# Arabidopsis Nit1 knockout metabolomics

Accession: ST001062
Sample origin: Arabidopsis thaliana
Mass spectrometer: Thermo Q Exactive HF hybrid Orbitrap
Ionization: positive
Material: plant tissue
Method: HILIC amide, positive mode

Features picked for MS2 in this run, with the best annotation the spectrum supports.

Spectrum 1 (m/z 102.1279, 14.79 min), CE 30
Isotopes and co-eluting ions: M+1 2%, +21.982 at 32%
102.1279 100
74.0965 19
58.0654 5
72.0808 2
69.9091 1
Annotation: C6H16N+; most likely C6H15N as [M+H]+. No structure assigned. Likely class: Organonitrogen compounds.
Ranked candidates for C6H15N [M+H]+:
  Triethylamine, CCN(CC)CC, p=0.45
  other, p=0.55
Fragment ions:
  102.1279 precursor
  74.0965 C4H12N+ loss of C2H4
  72.0808 C4H10N+ loss of C2H6
  58.0654 C3H8N+ loss of C3H8

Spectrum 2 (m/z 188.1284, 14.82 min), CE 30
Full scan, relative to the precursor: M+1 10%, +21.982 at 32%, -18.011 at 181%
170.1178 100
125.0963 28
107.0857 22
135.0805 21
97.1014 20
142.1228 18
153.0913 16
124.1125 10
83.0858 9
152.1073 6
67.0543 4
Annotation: C9H18NO3+; most likely C9H17NO3 as [M+H]+. No structure assigned. Likely class: Fatty Acyls.
Ranked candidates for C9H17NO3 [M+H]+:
  9-amino-9-oxononanoic acid, NC(=O)CCCCCCCC(=O)O, p=0.33
  8-amino-7-oxononanoic acid, CC(N)C(=O)CCCCCC(=O)O, p=0.07
  8-amino-2-methyl-8-oxooctanoic acid, CC(CCCCCC(N)=O)C(=O)O, p=0.05
  other, p=0.55
Fragment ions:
  170.1178 C9H16NO2+ loss of H2O
  153.0913 C9H13O2+ loss of H2O + NH3
  152.1073 C9H14NO+ loss of 2 H2O
  142.1228 C8H16NO+ loss of CH2O2
  135.0805 C9H11O+ loss of 2 H2O + NH3
  125.0963 C8H13O+ loss of CH5NO2
  124.1125 C8H14N+ loss of CH2O2 + H2O
  107.0857 C8H11+ loss of CH7NO3
  97.1014 C7H13+ loss of C2H5NO3
  83.0858 C6H11+
  67.0543 C5H7+

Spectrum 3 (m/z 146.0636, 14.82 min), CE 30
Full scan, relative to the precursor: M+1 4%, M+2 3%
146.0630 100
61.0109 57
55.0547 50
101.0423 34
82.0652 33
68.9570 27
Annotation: Ion formula C6H12NOS+; adduct and structure open.
Fragment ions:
  146.0630 precursor
  101.0423 C5H9S+ loss of CH3NO
  82.0652 C5H8N+ loss of CH4OS
  61.0109 C2H5S+ loss of C4H7NO
  55.0547 C4H7+ loss of C2H5NOS

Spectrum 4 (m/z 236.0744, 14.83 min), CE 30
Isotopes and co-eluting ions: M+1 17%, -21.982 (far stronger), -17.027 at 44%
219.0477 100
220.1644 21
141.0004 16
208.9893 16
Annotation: Ion formula C12H14NO2S+; adduct and structure open.
Fragment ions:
  219.0477 C12H11O2S+ loss of NH3
  141.0004 C6H5O2S+ loss of C6H9N

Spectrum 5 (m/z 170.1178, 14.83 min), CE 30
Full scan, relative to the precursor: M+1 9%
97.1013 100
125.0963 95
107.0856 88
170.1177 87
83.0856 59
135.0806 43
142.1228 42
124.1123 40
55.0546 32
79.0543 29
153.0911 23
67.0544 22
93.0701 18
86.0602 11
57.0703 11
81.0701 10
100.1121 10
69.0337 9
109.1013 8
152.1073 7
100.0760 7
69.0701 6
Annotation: Ion formula C9H16NO2+; adduct and structure open.
Fragment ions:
  170.1177 precursor
  153.0911 C9H13O2+ loss of NH3
  152.1073 C9H14NO+ loss of H2O
  142.1228 C8H16NO+ loss of CO
  135.0806 C9H11O+ loss of H2O + NH3
  125.0963 C8H13O+ loss of CH3NO
  124.1123 C8H14N+ loss of CH2O2
  109.1013 C8H13+ loss of CH3NO2
  107.0856 C8H11+ loss of CH5NO2
  100.1121 C6H14N+ loss of C3H2O2
  100.0760 C5H10NO+ loss of C4H6O
  97.1013 C7H13+ loss of C2H3NO2
  93.0701 C7H9+ loss of C2H7NO2
  86.0602 C4H8NO+ loss of C5H8O
  83.0856 C6H11+ loss of C3H5NO2
  81.0701 C6H9+ loss of C3H7NO2
  79.0543 C6H7+ loss of C3H9NO2
  69.0701 C5H9+
  69.0337 C4H5O+
  67.0544 C5H7+
  57.0703 C4H9+
  55.0546 C4H7+

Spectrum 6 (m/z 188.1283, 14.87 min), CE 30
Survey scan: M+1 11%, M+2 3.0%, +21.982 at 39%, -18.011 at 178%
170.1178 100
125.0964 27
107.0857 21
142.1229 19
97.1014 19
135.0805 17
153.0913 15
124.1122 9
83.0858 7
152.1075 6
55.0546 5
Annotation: C9H18NO3+; most likely C9H17NO3 as [M+H]+. No structure assigned. Likely class: Fatty Acyls.
Ranked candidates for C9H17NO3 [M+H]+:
  9-amino-9-oxononanoic acid, NC(=O)CCCCCCCC(=O)O, p=0.33
  8-amino-7-oxononanoic acid, CC(N)C(=O)CCCCCC(=O)O, p=0.07
  8-amino-2-methyl-8-oxooctanoic acid, CC(CCCCCC(N)=O)C(=O)O, p=0.05
  other, p=0.55
Fragment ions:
  170.1178 C9H16NO2+ loss of H2O
  153.0913 C9H13O2+ loss of H2O + NH3
  152.1075 C9H14NO+ loss of 2 H2O
  142.1229 C8H16NO+ loss of CH2O2
  135.0805 C9H11O+ loss of 2 H2O + NH3
  125.0964 C8H13O+ loss of CH5NO2
  124.1122 C8H14N+ loss of CH2O2 + H2O
  107.0857 C8H11+ loss of CH7NO3
  97.1014 C7H13+ loss of C2H5NO3
  83.0858 C6H11+
  55.0546 C4H7+

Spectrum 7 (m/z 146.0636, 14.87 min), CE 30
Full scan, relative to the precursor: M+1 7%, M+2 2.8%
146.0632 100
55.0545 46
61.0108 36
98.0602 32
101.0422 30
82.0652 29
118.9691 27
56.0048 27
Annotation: Ion formula C6H12NOS+; adduct and structure open.
Fragment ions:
  146.0632 precursor
  101.0422 C5H9S+ loss of CH3NO
  98.0602 C5H8NO+ loss of CH4S
  82.0652 C5H8N+ loss of CH4OS
  61.0108 C2H5S+ loss of C4H7NO
  55.0545 C4H7+ loss of C2H5NOS

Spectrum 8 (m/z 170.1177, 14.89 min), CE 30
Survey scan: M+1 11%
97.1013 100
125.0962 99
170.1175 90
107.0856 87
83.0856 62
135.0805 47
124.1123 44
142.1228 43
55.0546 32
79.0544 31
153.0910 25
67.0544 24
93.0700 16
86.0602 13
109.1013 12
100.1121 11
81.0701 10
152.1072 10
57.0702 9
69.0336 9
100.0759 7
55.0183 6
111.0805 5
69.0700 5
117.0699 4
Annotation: Ion formula C9H16NO2+; adduct and structure open.
Fragment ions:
  170.1175 precursor
  153.0910 C9H13O2+ loss of NH3
  152.1072 C9H14NO+ loss of H2O
  142.1228 C8H16NO+ loss of CO
  135.0805 C9H11O+ loss of H2O + NH3
  125.0962 C8H13O+ loss of CH3NO
  124.1123 C8H14N+ loss of CH2O2
  117.0699 C9H9+ loss of 2 H2O + NH3
  111.0805 C7H11O+ loss of C2H5NO
  109.1013 C8H13+ loss of CH3NO2
  107.0856 C8H11+ loss of CH5NO2
  100.1121 C6H14N+ loss of C3H2O2
  100.0759 C5H10NO+ loss of C4H6O
  97.1013 C7H13+ loss of C2H3NO2
  93.0700 C7H9+ loss of C2H7NO2
  86.0602 C4H8NO+ loss of C5H8O
  83.0856 C6H11+ loss of C3H5NO2
  81.0701 C6H9+ loss of C3H7NO2
  79.0544 C6H7+ loss of C3H9NO2
  69.0700 C5H9+
  69.0336 C4H5O+
  67.0544 C5H7+
  57.0702 C4H9+
  55.0546 C4H7+
  55.0183 C3H3O+

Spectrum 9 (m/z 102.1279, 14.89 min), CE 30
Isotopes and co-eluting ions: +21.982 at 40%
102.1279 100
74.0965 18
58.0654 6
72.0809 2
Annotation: C6H16N+; most likely C6H15N as [M+H]+. No structure assigned. Likely class: Organonitrogen compounds.
Ranked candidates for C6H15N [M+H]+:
  Triethylamine, CCN(CC)CC, p=0.45
  other, p=0.55
Fragment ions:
  102.1279 precursor
  74.0965 C4H12N+ loss of C2H4
  72.0809 C4H10N+ loss of C2H6
  58.0654 C3H8N+ loss of C3H8

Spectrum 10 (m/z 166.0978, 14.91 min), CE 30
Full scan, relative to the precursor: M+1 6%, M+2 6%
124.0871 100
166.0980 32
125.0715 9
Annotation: C8H12N3O+; most likely C8H11N3O as [M+H]+. No structure assigned. Likely class: Organonitrogen compounds.
Fragment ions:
  166.0980 precursor
  125.0715 C6H9N2O+ loss of C2H3N
  124.0871 C6H10N3+ loss of C2H2O

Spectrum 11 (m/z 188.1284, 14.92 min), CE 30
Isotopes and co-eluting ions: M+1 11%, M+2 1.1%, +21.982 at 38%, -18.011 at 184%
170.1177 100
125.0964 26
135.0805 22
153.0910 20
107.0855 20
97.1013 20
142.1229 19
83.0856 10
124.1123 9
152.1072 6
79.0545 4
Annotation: C9H18NO3+; most likely C9H17NO3 as [M+H]+. No structure assigned. Likely class: Fatty Acyls.
Ranked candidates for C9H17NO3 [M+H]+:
  9-amino-9-oxononanoic acid, NC(=O)CCCCCCCC(=O)O, p=0.33
  8-amino-7-oxononanoic acid, CC(N)C(=O)CCCCCC(=O)O, p=0.07
  8-amino-2-methyl-8-oxooctanoic acid, CC(CCCCCC(N)=O)C(=O)O, p=0.05
  other, p=0.55
Fragment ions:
  170.1177 C9H16NO2+ loss of H2O
  153.0910 C9H13O2+ loss of H2O + NH3
  152.1072 C9H14NO+ loss of 2 H2O
  142.1229 C8H16NO+ loss of CH2O2
  135.0805 C9H11O+ loss of 2 H2O + NH3
  125.0964 C8H13O+ loss of CH5NO2
  124.1123 C8H14N+ loss of CH2O2 + H2O
  107.0855 C8H11+ loss of CH7NO3
  97.1013 C7H13+ loss of C2H5NO3
  83.0856 C6H11+
  79.0545 C6H7+

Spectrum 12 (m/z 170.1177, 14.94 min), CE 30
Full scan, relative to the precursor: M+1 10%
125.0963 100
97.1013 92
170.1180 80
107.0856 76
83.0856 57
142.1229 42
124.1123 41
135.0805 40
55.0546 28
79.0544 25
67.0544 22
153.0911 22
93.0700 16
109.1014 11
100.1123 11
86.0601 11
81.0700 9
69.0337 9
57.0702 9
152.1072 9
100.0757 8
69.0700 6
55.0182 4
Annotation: Ion formula C9H16NO2+; adduct and structure open.
Fragment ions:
  170.1180 precursor
  153.0911 C9H13O2+ loss of NH3
  152.1072 C9H14NO+ loss of H2O
  142.1229 C8H16NO+ loss of CO
  135.0805 C9H11O+ loss of H2O + NH3
  125.0963 C8H13O+ loss of CH3NO
  124.1123 C8H14N+ loss of CH2O2
  109.1014 C8H13+ loss of CH3NO2
  107.0856 C8H11+ loss of CH5NO2
  100.1123 C6H14N+ loss of C3H2O2
  100.0757 C5H10NO+ loss of C4H6O
  97.1013 C7H13+ loss of C2H3NO2
  93.0700 C7H9+ loss of C2H7NO2
  86.0601 C4H8NO+ loss of C5H8O
  83.0856 C6H11+ loss of C3H5NO2
  81.0700 C6H9+ loss of C3H7NO2
  79.0544 C6H7+ loss of C3H9NO2
  69.0700 C5H9+
  69.0337 C4H5O+
  67.0544 C5H7+
  57.0702 C4H9+
  55.0546 C4H7+
  55.0182 C3H3O+

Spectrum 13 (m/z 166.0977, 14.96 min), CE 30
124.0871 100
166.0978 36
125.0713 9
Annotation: C8H12N3O+; most likely C8H11N3O as [M+H]+. No structure assigned. Likely class: Organonitrogen compounds.
Fragment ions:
  166.0978 precursor
  125.0713 C6H9N2O+ loss of C2H3N
  124.0871 C6H10N3+ loss of C2H2O

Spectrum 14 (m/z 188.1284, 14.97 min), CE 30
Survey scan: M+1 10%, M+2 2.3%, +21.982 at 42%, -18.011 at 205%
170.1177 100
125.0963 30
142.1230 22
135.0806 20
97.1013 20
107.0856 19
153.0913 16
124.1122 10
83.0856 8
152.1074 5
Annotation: C9H18NO3+; most likely C9H17NO3 as [M+H]+. No structure assigned. Likely class: Fatty Acyls.
Ranked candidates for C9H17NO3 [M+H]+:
  9-amino-9-oxononanoic acid, NC(=O)CCCCCCCC(=O)O, p=0.33
  8-amino-7-oxononanoic acid, CC(N)C(=O)CCCCCC(=O)O, p=0.07
  8-amino-2-methyl-8-oxooctanoic acid, CC(CCCCCC(N)=O)C(=O)O, p=0.05
  other, p=0.55
Fragment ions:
  170.1177 C9H16NO2+ loss of H2O
  153.0913 C9H13O2+ loss of H2O + NH3
  152.1074 C9H14NO+ loss of 2 H2O
  142.1230 C8H16NO+ loss of CH2O2
  135.0806 C9H11O+ loss of 2 H2O + NH3
  125.0963 C8H13O+ loss of CH5NO2
  124.1122 C8H14N+ loss of CH2O2 + H2O
  107.0856 C8H11+ loss of CH7NO3
  97.1013 C7H13+ loss of C2H5NO3
  83.0856 C6H11+

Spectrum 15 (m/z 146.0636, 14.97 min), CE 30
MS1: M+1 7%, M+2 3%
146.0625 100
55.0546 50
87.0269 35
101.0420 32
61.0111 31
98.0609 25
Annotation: Ion formula C6H12NOS+; adduct and structure open.
Fragment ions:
  146.0625 precursor
  101.0420 C5H9S+ loss of CH3NO
  98.0609 C5H8NO+ loss of CH4S
  87.0269 C4H7S+ loss of C2H5NO
  61.0111 C2H5S+ loss of C4H7NO
  55.0546 C4H7+ loss of C2H5NOS

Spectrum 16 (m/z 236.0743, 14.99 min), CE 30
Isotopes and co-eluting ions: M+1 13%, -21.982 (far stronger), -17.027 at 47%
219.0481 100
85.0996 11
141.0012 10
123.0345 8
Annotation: Ion formula C12H14NO2S+; adduct and structure open.
Fragment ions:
  219.0481 C12H11O2S+ loss of NH3
  141.0012 C6H5O2S+ loss of C6H9N

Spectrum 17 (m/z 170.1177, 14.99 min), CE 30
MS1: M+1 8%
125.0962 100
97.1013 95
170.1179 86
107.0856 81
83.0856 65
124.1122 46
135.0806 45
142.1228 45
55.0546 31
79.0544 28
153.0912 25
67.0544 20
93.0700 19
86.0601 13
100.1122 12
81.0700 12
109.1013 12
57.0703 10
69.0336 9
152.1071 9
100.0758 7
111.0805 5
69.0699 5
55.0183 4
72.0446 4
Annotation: Ion formula C9H16NO2+; adduct and structure open.
Fragment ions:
  170.1179 precursor
  153.0912 C9H13O2+ loss of NH3
  152.1071 C9H14NO+ loss of H2O
  142.1228 C8H16NO+ loss of CO
  135.0806 C9H11O+ loss of H2O + NH3
  125.0962 C8H13O+ loss of CH3NO
  124.1122 C8H14N+ loss of CH2O2
  111.0805 C7H11O+ loss of C2H5NO
  109.1013 C8H13+ loss of CH3NO2
  107.0856 C8H11+ loss of CH5NO2
  100.1122 C6H14N+ loss of C3H2O2
  100.0758 C5H10NO+ loss of C4H6O
  97.1013 C7H13+ loss of C2H3NO2
  93.0700 C7H9+ loss of C2H7NO2
  86.0601 C4H8NO+ loss of C5H8O
  83.0856 C6H11+ loss of C3H5NO2
  81.0700 C6H9+ loss of C3H7NO2
  79.0544 C6H7+ loss of C3H9NO2
  72.0446 C3H6NO+ loss of C6H10O
  69.0699 C5H9+
  69.0336 C4H5O+
  67.0544 C5H7+
  57.0703 C4H9+
  55.0546 C4H7+
  55.0183 C3H3O+

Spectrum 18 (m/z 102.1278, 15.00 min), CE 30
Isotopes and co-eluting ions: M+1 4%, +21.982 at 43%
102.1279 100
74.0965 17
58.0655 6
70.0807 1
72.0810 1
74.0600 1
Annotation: C6H16N+; most likely C6H15N as [M+H]+. No structure assigned. Likely class: Organonitrogen compounds.
Ranked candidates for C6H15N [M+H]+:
  Triethylamine, CCN(CC)CC, p=0.45
  other, p=0.55
Fragment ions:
  102.1279 precursor
  74.0965 C4H12N+ loss of C2H4
  72.0810 C4H10N+ loss of C2H6
  58.0655 C3H8N+ loss of C3H8
